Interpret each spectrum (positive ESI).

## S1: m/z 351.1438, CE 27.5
top [60-100%]: m/z 333.1334 [C18H21O6+ (loss of H2O)]
mid [5-25%]: m/z 315.1231 [C18H19O5+ (loss of 2 H2O)] / 287.1280 [C17H19O4+ (loss of CH2O2 + H2O)] / 91.0548 [C7H7+] / 221.0446 [C11H9O5+] / 79.0550 [C6H7+] / 105.0704 [C8H9+] / 67.0552 [C5H7+] / 81.0707 [C6H9+] / 55.0551 [C4H7+] / 189.0549 [C11H9O3+] / 269.1179 [C17H17O3+ (loss of CH6O4)] / 233.1172 [C14H17O3+] / 297.1120 [C18H17O4+ (loss of 3 H2O)] / 173.0603 [C11H9O2+] / 117.0702 [C9H9+] / 241.1231 [C16H17O2+] / 129.0702 [C10H9+] / 175.0392 [C10H7O3+] / 305.1384 [C17H21O5+ (loss of CH2O2)] / 55.0188 [C3H3O+] / 81.0343 [C5H5O+]
Annotation: C18H23O7+; most likely C18H22O7 as [M+H]+. No structure assigned. Estimated probability 0.84.

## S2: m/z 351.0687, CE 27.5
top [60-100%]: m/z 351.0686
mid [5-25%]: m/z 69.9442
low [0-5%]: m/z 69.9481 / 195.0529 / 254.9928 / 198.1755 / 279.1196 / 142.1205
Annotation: Unassigned.

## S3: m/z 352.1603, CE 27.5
top [60-100%]: m/z 155.1067 [C9H15O2+] / 137.0962 [C9H13O+] / 85.0290 [C4H5O2+] / 105.0186 [C3H5O4+] / 127.0391 [C6H7O3+] / 69.0707 [C5H9+] / 173.1174 [C9H17O3+] / 95.0861 [C7H11+] / 145.0495 [C6H9O4+]
high [25-60%]: m/z 97.0289 [C5H5O2+] / 220.1194 / 136.0617 / 69.0343 [C4H5O+] / 109.1015 [C8H13+] / 249.0607 [C9H13O8+] / 119.0858 [C9H11+] / 231.0497 / 87.0083 [C3H3O3+]
mid [5-25%]: m/z 67.0551 [C5H7+] / 99.0447 [C5H7O2+] / 109.0289 [C6H5O2+] / 81.0342 [C5H5O+]
Annotation: C14H26NO9+; most likely C14H22O9 as [M+NH4]+. No structure assigned. Estimated probability 0.97.

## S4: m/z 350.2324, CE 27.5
top [60-100%]: m/z 96.0814 [C6H10N+] / 350.2345 [C20H32NO4+ (precursor)]
high [25-60%]: m/z 112.0762 [C6H10NO+] / 138.0914 [C8H12NO+]
mid [5-25%]: m/z 81.0707 [C6H9+] / 58.0661 [C3H8N+] / 273.1854 [C18H25O2+ (loss of C2H7NO2)] / 67.0551 [C5H7+] / 93.0704 [C7H9+] / 79.0550 [C6H7+] / 68.0503 [C4H6N+] / 91.0550 [C7H7+] / 105.0705 [C8H9+] / 69.0707 [C5H9+] / 308.2218 [C18H30NO3+ (loss of C2H2O)] / 84.0816 [C5H10N+] / 290.2121 [C18H28NO2+ (loss of C2H4O2)] / 71.0499 [C4H7O+] / 291.1949 / 95.0860 [C7H11+] / 55.0552 [C4H7+] / 133.1015 [C10H13+]
Annotation: Composition C20H32NO4+; not identified further. Estimated probability 1.00.

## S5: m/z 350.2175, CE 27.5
top [60-100%]: m/z 135.1171 [C10H15+] / 107.0860 [C8H11+]
high [25-60%]: m/z 171.1381 [C10H19O2+] / 153.1276 [C10H17O+] / 93.0705 [C7H9+] / 109.1016 [C8H13+] / 95.0862 [C7H11+]
mid [5-25%]: m/z 81.0706 [C6H9+] / 85.0292 [C4H5O2+] / 97.0654 [C6H9O+] / 123.1173 [C9H15+] / 83.0862 [C6H11+] / 71.0499 [C4H7O+] / 55.0551 [C4H7+] / 67.0551 [C5H7+] / 69.0346 [C4H5O+] / 127.0393 [C6H7O3+] / 97.0289 [C5H5O2+] / 145.0496 [C6H9O4+] / 79.0550 [C6H7+]
low [0-5%]: m/z 101.0966 [C6H13O+] / 91.0547 [C7H7+]
Annotation: C16H32NO7+; most likely C16H28O7 as [M+NH4]+. No structure assigned. Estimated probability 0.98.

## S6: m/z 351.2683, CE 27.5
top [60-100%]: m/z 119.0859 [C9H11+] / 105.0704 [C8H9+] / 95.0861 [C7H11+] / 93.0705 [C7H9+] / 81.0706 [C6H9+] / 107.0860 [C8H11+] / 69.0707 [C5H9+]
high [25-60%]: m/z 121.1014 [C9H13+] / 157.1013 [C12H13+] / 161.0963 [C11H13O+] / 133.1014 [C10H13+] / 145.1013 [C11H13+] / 109.1016 [C8H13+] / 131.0857 [C10H11+] / 91.0548 [C7H7+] / 159.1171 [C12H15+] / 67.0551 [C5H7+] / 143.0857 [C11H11+] / 147.1168 [C11H15+] / 79.0550 [C6H7+] / 171.1172 [C13H15+] / 177.1639 [C13H21+]
Annotation: Composition C25H35O+; not identified further. Likely class: Prenol lipids. Estimated probability 1.00.

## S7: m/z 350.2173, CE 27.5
top [60-100%]: m/z 135.1170 [C10H15+] / 93.0705 [C7H9+] / 107.0860 [C8H11+]
high [25-60%]: m/z 95.0861 [C7H11+] / 69.0707 [C5H9+] / 109.1017 [C8H13+] / 153.1275 [C10H17O+] / 81.0706 [C6H9+] / 105.0703 [C8H9+]
mid [5-25%]: m/z 97.0655 [C6H9O+] / 85.0290 [C4H5O2+] / 91.0550 [C7H7+] / 67.0551 [C5H7+] / 85.0654 [C5H9O+] / 79.0548 [C6H7+] / 83.0497 [C5H7O+] / 55.0550 [C4H7+] / 147.0437 [C9H7O2+] / 306.2066 / 59.0499 [C3H7O+] / 119.0857 [C9H11+] / 83.0861 [C6H11+]
Annotation: Composition C16H32NO7+; not identified further. Likely class: Prenol lipids. Estimated probability 1.00.

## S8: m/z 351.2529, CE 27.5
top [60-100%]: m/z 113.0601 [C6H9O2+]
high [25-60%]: m/z 319.2269 [C20H31O3+ (loss of CH4O)] / 67.0551 [C5H7+] / 95.0497 [C6H7O+] / 109.0652 [C7H9O+] / 135.0806 [C9H11O+] / 57.0344 [C3H5O+]
mid [5-25%]: m/z 85.0654 [C5H9O+] / 81.0705 [C6H9+] / 93.0706 [C7H9+] / 79.0549 [C6H7+] / 105.0704 [C8H9+] / 301.2168 [C20H29O2+ (loss of CH6O2)] / 91.0549 [C7H7+] / 95.0861 [C7H11+] / 245.1902 [C17H25O+] / 107.0860 [C8H11+] / 119.0858 [C9H11+] / 351.2521 [C21H35O4+ (precursor)] / 121.1017 [C9H13+] / 145.1012 [C11H13+] / 259.2063 [C18H27O+ (loss of C3H8O3)]
Annotation: Composition C21H35O4+; not identified further. Estimated probability 1.00.

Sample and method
Source given for the study: Robinia pseudoacacia
Acquired on: Q Exactive
Project: Reference metabolome of Robinia pseudoacacia, several tissues, redundant spectra removed
